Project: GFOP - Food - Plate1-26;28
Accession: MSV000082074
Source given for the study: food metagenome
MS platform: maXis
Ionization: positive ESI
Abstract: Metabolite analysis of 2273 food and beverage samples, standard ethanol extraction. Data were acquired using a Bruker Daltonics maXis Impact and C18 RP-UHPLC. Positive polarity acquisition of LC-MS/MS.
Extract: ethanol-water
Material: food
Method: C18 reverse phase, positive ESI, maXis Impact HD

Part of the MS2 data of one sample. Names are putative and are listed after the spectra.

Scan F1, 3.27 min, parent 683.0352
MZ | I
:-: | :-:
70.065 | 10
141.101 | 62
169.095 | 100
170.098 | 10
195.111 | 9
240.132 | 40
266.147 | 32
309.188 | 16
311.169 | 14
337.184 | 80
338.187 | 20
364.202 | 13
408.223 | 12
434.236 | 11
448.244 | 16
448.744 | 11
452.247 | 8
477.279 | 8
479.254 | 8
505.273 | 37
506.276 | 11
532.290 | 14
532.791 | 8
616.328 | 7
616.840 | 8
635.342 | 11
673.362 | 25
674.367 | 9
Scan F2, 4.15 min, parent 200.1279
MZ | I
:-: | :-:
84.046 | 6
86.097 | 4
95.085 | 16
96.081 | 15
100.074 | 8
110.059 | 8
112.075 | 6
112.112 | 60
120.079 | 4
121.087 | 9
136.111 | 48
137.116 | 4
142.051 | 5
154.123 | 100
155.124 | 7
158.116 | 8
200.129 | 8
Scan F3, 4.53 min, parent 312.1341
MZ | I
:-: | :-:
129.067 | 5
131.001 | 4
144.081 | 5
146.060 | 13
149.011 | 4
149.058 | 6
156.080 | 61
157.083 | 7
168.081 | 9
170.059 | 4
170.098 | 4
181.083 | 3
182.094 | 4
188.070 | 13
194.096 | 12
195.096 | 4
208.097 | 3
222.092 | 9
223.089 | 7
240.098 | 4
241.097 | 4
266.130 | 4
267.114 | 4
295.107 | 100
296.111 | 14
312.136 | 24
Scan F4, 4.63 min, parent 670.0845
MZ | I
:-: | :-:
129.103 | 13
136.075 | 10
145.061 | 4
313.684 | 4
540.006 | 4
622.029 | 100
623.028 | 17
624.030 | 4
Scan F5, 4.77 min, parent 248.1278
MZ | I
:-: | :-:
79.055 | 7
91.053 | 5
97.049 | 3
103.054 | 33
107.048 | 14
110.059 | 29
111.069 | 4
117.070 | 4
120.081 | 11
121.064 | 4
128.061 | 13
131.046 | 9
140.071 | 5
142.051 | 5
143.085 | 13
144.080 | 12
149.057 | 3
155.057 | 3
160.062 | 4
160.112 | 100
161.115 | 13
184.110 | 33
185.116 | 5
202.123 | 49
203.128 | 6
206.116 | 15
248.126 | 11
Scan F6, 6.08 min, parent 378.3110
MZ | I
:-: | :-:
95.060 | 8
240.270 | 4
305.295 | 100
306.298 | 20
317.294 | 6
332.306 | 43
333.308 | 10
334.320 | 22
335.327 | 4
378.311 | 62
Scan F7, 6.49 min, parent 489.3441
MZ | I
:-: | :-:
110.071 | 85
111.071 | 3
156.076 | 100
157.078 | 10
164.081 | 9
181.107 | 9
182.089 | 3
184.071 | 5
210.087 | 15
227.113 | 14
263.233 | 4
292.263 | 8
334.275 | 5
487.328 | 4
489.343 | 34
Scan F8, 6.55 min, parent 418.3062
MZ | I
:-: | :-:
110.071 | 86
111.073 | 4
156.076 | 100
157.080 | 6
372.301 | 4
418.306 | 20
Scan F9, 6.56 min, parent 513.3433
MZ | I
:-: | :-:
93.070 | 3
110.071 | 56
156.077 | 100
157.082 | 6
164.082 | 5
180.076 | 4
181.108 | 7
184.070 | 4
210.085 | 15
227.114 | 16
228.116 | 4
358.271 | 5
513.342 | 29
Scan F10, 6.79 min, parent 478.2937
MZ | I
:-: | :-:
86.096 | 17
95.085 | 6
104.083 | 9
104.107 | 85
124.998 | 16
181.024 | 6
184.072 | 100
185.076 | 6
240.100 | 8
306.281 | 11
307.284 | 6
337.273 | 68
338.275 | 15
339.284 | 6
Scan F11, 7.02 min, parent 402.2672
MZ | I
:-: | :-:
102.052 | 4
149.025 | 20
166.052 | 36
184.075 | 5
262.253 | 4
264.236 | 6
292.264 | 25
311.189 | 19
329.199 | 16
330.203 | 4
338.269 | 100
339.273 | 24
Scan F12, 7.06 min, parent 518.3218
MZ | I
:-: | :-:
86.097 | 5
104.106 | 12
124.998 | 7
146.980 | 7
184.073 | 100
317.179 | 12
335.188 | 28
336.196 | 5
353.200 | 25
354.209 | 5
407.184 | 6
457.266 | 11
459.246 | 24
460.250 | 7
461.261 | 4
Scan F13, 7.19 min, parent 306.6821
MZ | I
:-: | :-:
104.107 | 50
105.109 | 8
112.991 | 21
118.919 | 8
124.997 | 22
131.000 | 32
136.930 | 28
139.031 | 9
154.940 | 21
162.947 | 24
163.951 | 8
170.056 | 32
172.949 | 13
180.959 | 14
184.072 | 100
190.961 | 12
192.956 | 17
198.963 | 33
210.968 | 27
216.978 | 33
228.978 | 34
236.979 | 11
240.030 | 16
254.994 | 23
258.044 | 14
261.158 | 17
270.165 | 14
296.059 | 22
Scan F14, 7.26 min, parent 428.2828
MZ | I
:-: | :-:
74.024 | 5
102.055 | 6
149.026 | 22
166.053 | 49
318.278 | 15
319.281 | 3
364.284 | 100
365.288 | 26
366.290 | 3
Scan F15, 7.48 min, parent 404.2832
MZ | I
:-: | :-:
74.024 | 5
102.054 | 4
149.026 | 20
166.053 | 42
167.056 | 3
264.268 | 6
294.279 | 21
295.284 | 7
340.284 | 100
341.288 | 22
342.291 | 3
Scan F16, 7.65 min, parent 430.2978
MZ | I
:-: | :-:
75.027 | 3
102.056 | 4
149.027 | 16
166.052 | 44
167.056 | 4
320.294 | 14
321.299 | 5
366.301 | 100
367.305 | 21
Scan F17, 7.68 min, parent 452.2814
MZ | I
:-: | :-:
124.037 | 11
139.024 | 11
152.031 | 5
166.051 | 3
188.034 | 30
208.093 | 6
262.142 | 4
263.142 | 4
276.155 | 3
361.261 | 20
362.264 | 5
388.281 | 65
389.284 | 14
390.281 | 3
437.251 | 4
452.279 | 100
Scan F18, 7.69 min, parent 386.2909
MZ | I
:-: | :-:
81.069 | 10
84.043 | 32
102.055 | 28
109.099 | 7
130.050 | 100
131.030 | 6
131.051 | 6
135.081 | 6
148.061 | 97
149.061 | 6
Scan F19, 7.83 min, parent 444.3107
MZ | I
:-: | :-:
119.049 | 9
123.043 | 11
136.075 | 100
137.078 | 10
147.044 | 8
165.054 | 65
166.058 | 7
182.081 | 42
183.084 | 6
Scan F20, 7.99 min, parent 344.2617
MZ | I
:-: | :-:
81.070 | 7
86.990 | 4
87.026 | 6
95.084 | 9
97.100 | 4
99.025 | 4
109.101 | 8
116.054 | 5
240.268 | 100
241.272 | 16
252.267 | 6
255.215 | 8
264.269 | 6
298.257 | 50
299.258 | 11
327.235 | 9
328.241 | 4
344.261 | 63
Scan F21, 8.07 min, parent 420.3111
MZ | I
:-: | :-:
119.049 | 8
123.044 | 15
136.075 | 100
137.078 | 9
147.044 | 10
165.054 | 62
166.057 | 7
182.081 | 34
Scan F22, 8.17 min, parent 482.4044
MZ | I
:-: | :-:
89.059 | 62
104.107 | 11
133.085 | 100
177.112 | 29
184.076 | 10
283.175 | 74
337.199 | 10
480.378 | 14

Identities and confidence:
F1 (683.0352): Unknown.
F2 (200.1279): Ion C10H18NO3+, likely [M+H]+ of C10H17NO3; structure open. Class: Carboxylic acids and derivatives.
Peak formulas, by exact mass: 200.129 C10H18NO3+ precursor | 154.123 C9H16NO+ | 136.111 C9H14N+ | 112.112 C7H14N+ | 112.075 C6H10NO+ | 110.059 C6H8NO+ | 96.081 C6H10N+ | 95.085 C7H11+
F3 (312.1341): Composition C17H18N3O3+; not identified further.
Peak formulas, by exact mass: 312.136 C17H18N3O3+ precursor | 295.107 C17H15N2O3+ | 194.096 C14H12N+ | 188.070 C11H10NO2+ | 168.081 C12H10N+ | 156.080 C11H10N+ | 149.058 C9H9O2+ | 146.060 C9H8NO+ | 144.081 C10H10N+
F4 (670.0845): Not annotated.
F5 (248.1278): Ion C14H18NO3+, likely [M+H]+ of C14H17NO3; structure open. Class: Carboxylic acids and derivatives.
Peak formulas, by exact mass: 248.126 C14H18NO3+ precursor | 206.116 C12H16NO2+ | 202.123 C13H16NO+ | 160.112 C11H14N+ | 144.080 C10H10N+ | 143.085 C11H11+ | 140.071 C7H10NO2+ | 128.061 C10H8+• | 120.081 C8H10N+ | 110.059 C6H8NO+ | 107.048 C7H7O+ | 103.054 C8H7+ | 91.053 C7H7+
Chance of each structure for C14H17NO3 [M+H]+: 2-(4-oxopent-2-en-2-ylamino)-3-phenylpropanoic acid, CC(=O)C=C(C)NC(Cc1ccccc1)C(=O)O: 44% | something else: 56%
F6 (378.3110): Ion C22H40N3O2+, likely [M+H]+ of C22H39N3O2; structure open. Class: Carboxylic acids and derivatives.
Peak formulas, by exact mass: 378.311 C22H40N3O2+ precursor | 334.320 C21H40N3+ | 332.306 C21H38N3+ | 317.294 C21H37N2+ | 305.295 C20H37N2+ | 95.060 C5H7N2+
Chance of each structure for C22H39N3O2 [M+H]+: CCCCCCCCCCCCCCCC1NC(C(=O)O)Cc2[nH]cnc21 (in silico): 19% | something else: 81%
F7 (489.3441): Ion C27H45N4O4+, likely [M+H]+ of C27H44N4O4; structure open. Class: Carboxylic acids and derivatives.
Peak formulas, by exact mass: 489.343 C27H45N4O4+ precursor | 334.275 C21H36NO2+ | 292.263 C19H34NO+ | 227.113 C9H15N4O3+ | 210.087 C9H12N3O3+ | 184.071 C7H10N3O3+ | 164.081 C8H10N3O+ | 156.076 C6H10N3O2+ | 110.071 C5H8N3+
F8 (418.3062): Ion C24H40N3O3+, likely [M+H]+ of C24H39N3O3; structure open. Class: Carboxylic acids and derivatives.
Peak formulas, by exact mass: 418.306 C24H40N3O3+ precursor | 372.301 C23H38N3O+ | 156.076 C6H10N3O2+ | 110.071 C5H8N3+
F9 (513.3433): Ion C29H45N4O4+, likely [M+H]+ of C29H44N4O4; structure open.
Peak formulas, by exact mass: 513.342 C29H45N4O4+ precursor | 227.114 C9H15N4O3+ | 181.108 C8H13N4O+ | 180.076 C8H10N3O2+ | 164.082 C8H10N3O+ | 156.077 C6H10N3O2+ | 110.071 C5H8N3+
F10 (478.2937): Composition C23H45NO7P+; not identified further. Class: Glycerophospholipids.
Peak formulas, by exact mass: 337.273 C21H37O3+ | 240.100 C15H14NO2+ | 184.072 C5H15NO4P+ | 181.024 C5H10O5P+ | 104.107 C5H14NO+ | 95.085 C7H11+ | 86.096 C5H12N+
F11 (402.2672): Ion C21H40NO4S+, likely [M+H]+ of C21H39NO4S; structure open. Class: Carboxylic acids and derivatives.
Peak formulas, by exact mass: 338.269 C20H36NO3+ | 311.189 C17H29NO2S+• | 292.264 C19H34NO+ | 262.253 C18H32N+ | 166.052 C5H12NO3S+
F12 (518.3218): Composition C24H50NNaO7P+; not identified further. Class: Glycerophospholipids.
Peak formulas, by exact mass: 459.246 C21H41NaO7P+ | 457.266 C22H43NaO6P+ | 104.106 C5H14NO+ | 86.097 C5H12N+
F13 (306.6821): No annotation.
F14 (428.2828): Ion C23H42NO4S+, likely [M+H]+ of C23H41NO4S; structure open.
Peak formulas, by exact mass: 364.284 C22H38NO3+ | 318.278 C21H36NO+ | 166.053 C5H12NO3S+ | 149.026 C5H9O3S+ | 102.055 C4H8NO2+ | 74.024 C2H4NO2+
F15 (404.2832): Ion C21H42NO4S+, likely [M+H]+ of C21H41NO4S; structure open. Class: Carboxylic acids and derivatives.
Peak formulas, by exact mass: 340.284 C20H38NO3+ | 294.279 C19H36NO+ | 264.268 C18H34N+ | 166.053 C5H12NO3S+ | 149.026 C5H9O3S+ | 102.054 C4H8NO2+ | 74.024 C2H4NO2+
Chance of each structure for C21H41NO4S [M+H]+: 2-(hexadecanoylamino)-4-methylsulfinylbutanoic acid, CCCCCCCCCCCCCCCC(=O)NC(CCS(C)=O)C(=O)O (in silico): 14% | something else: 86%
F16 (430.2978): Ion C23H44NO4S+, likely [M+H]+ of C23H43NO4S; structure open. Class: Carboxylic acids and derivatives.
Peak formulas, by exact mass: 366.301 C22H40NO3+ | 320.294 C21H38NO+ | 166.052 C5H12NO3S+ | 149.027 C5H9O3S+
F17 (452.2814): Ion C23H43NNaO4S+, likely [M+Na]+ of C23H43NO4S; structure open. Class: Carboxylic acids and derivatives.
Peak formulas, by exact mass: 452.279 C23H43NNaO4S+ precursor | 388.281 C22H39NNaO3+ | 276.155 C14H23NNaO3+ | 263.142 C14H24NaOS+ | 262.142 C13H21NNaO3+ | 208.093 C9H15NNaO3+ | 152.031 C5H7NNaO3+ | 124.037 C4H7NNaO2+
F18 (386.2909): Level 2: C21H39NO5 | [M+H]+ | CCCCCCCCCCCCCCCC(=O)NC(CCC(=O)O)C(=O)O Branching and double-bond position are not determined by this spectrum.
Peak formulas, by exact mass: 148.061 C5H10NO4+ | 130.050 C5H8NO3+ | 102.055 C4H8NO2+ | 84.043 C4H6NO+ | 81.069 C6H9+
F19 (444.3107): FA 18:2 amide of tyrosine, C27H41NO4, [M+H]+ (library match).
Peak formulas, by exact mass: 182.081 C9H12NO3+ | 165.054 C9H9O3+ | 147.044 C9H7O2+ | 136.075 C8H10NO+ | 123.043 C7H7O2+ | 119.049 C8H7O+
F20 (344.2617): Composition C19H38NO2S+; not identified further. Class: Carboxylic acids and derivatives.
Peak formulas, by exact mass: 344.261 C19H38NO2S+ precursor | 327.235 C19H35O2S+ | 298.257 C18H36NS+ | 264.269 C18H34N+ | 252.267 C17H34N+ | 240.268 C16H34N+ | 109.101 C8H13+ | 95.084 C7H11+ | 87.026 C4H7S+ | 81.070 C6H9+
F21 (420.3111): Level 2: Tyr-C16:0 | C25H41NO4 | [M+H]+ | C(CCCCC)CCCCCCCCCC(=O)NC(Cc1ccc(O)cc1)C(=O)O Chain, branch and double-bond positions are not determined. Class: Carboxylic acids and derivatives.
Peak formulas, by exact mass: 182.081 C9H12NO3+ | 165.054 C9H9O3+ | 147.044 C9H7O2+ | 136.075 C8H10NO+ | 123.044 C7H7O2+ | 119.049 C8H7O+
F22 (482.4044): Ion C25H56NO7+, likely [M+NH4]+ of C25H52O7; structure open. Class: Organooxygen compounds.
Peak formulas, by exact mass: 283.175 C12H27O7+
Chance of each structure for C25H52O7 [M+NH4]+: CCCCCCCCCCCCCOCCOCCOCCOCCOCCOCCO: 28% | CCCCCCCCCCCC(C)OCCOCCOCCOCCOCCOCCO (in silico): 6% | something else: 66%
